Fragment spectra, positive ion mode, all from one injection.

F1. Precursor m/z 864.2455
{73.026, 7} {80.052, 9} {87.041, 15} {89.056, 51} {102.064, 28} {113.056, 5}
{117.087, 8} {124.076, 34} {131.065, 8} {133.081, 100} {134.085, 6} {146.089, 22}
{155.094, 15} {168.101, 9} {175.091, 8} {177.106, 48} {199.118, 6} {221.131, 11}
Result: Not annotated. Elutes at 5.0 min.

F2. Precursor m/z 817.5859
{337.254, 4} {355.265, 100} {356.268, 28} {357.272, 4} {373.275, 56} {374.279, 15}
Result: The ion is C48H81O10+. Likely class: Steroids and steroid derivatives. Confidence 1.00. Elutes at 5.3 min.
Peak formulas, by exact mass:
- 337.254: C24H33O+
- 355.265: C24H35O2+
- 373.275: C24H37O3+

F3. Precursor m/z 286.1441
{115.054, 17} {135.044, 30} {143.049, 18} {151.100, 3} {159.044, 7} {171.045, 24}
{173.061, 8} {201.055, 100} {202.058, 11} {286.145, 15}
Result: Neutral formula C17H19NO3 ([M+H]+); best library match Piperine, SMILES O=C(C=CC=Cc1ccc2c(c1)OCO2)N1CCCCC1. Belongs to Alkaloids and derivatives. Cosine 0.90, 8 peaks. Elutes at 5.6 min.
Peak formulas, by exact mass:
- 115.054: C9H7+
- 135.044: C8H7O2+
- 143.049: C10H7O+
- 159.044: C10H7O2+
- 171.045: C11H7O2+
- 173.061: C11H9O2+ (piece *C=CC=Cc1ccc2c(c1)OCO2)
- 201.055: C12H9O3+ (piece *C(=O)C=CC=Cc1ccc2c(c1)OCO2)
- 286.145: C17H20NO3+ (precursor)

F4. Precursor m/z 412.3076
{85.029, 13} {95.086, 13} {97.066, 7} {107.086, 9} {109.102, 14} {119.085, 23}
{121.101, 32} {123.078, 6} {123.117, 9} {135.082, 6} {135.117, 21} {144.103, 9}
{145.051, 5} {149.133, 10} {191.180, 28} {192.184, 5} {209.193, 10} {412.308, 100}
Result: CAR 16:2;O, C23H41NO5, [M+H]+; acylcarnitine by its class-specific fragments. Only the carbons, unsaturation and extra oxygens of the chain are known. Elutes at 5.8 min.
Peak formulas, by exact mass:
- 85.029: C4H5O2+
- 95.086: C7H11+
- 97.066: C6H9O+
- 107.086: C8H11+
- 109.102: C8H13+
- 119.085: C9H11+
- 121.101: C9H13+
- 123.117: C9H15+
- 135.117: C10H15+
- 144.103: C7H14NO2+
- 145.051: C6H9O4+
- 149.133: C11H17+
- 191.180: C14H23+
- 412.308: C23H42NO5+ (precursor)

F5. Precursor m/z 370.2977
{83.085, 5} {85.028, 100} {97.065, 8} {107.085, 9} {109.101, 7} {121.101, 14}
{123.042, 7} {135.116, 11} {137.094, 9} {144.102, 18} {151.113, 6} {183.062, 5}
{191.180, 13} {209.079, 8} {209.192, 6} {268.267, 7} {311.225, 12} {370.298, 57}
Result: Level 3: CAR 14:1 | C21H39NO4 | [M+H]+. Elutes at 5.9 min.
Peak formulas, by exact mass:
- 83.085: C6H11+
- 85.028: C4H5O2+
- 97.065: C6H9O+
- 107.085: C8H11+
- 109.101: C8H13+
- 121.101: C9H13+
- 135.116: C10H15+
- 144.102: C7H14NO2+
- 151.113: C10H15O+
- 191.180: C14H23+
- 209.192: C14H25O+
- 370.298: C21H40NO4+ (precursor)

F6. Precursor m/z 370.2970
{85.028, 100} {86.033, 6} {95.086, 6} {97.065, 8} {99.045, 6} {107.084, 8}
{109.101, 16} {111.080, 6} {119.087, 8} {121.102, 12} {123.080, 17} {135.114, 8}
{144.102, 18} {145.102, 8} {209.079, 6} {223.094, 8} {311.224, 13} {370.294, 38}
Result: Level 3: CAR 14:1 | C21H39NO4 | [M+H]+. Elutes at 5.9 min.
Peak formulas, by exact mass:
- 85.028: C4H5O2+
- 95.086: C7H11+
- 97.065: C6H9O+
- 99.045: C5H7O2+
- 107.084: C8H11+
- 109.101: C8H13+
- 111.080: C7H11O+
- 121.102: C9H13+
- 144.102: C7H14NO2+
- 311.224: C18H31O4+ loss of C3H9N
- 370.294: C21H40NO4+ (precursor)

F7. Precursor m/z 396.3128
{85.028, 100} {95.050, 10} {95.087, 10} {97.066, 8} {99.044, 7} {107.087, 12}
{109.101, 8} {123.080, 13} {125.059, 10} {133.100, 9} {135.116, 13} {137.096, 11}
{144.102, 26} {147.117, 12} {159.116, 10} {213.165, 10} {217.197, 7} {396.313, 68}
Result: The ion is C23H42NO4+. Confidence 0.99. Elutes at 6.1 min.
Peak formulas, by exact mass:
- 85.028: C4H5O2+
- 95.050: C6H7O+
- 97.066: C6H9O+
- 99.044: C5H7O2+
- 107.087: C8H11+
- 109.101: C8H13+
- 125.059: C7H9O2+
- 133.100: C10H13+
- 135.116: C10H15+
- 137.096: C9H13O+
- 144.102: C7H14NO2+
- 147.117: C11H15+
- 159.116: C12H15+
- 213.165: C16H21+
- 217.197: C16H25+
- 396.313: C23H42NO4+ (precursor)

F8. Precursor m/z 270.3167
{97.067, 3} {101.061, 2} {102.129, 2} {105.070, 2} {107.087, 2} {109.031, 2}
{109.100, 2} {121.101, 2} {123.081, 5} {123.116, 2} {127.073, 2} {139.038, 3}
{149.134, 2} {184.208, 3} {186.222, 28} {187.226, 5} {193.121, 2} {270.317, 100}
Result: The ion is C18H40N+. Likely class: Organonitrogen compounds. Possibly formed in the source. Confidence 0.98. Elutes at 6.1 min.
Peak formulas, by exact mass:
- 102.129: C6H16N+
- 186.222: C12H28N+ loss of C6H12
- 270.317: C18H40N+ (precursor)

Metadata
Sample origin: Homo sapiens
Mass spectrometer: maXis
Study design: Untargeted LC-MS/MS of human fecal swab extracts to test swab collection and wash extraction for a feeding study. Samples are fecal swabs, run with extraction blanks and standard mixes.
Sample metadata: material: feces (swab extract); method: C18 RP-UHPLC, positive ESI, Bruker maXis Impact HD; extract: 90% ethanol, resuspended in 50% methanol
Data set: feeding study
Repository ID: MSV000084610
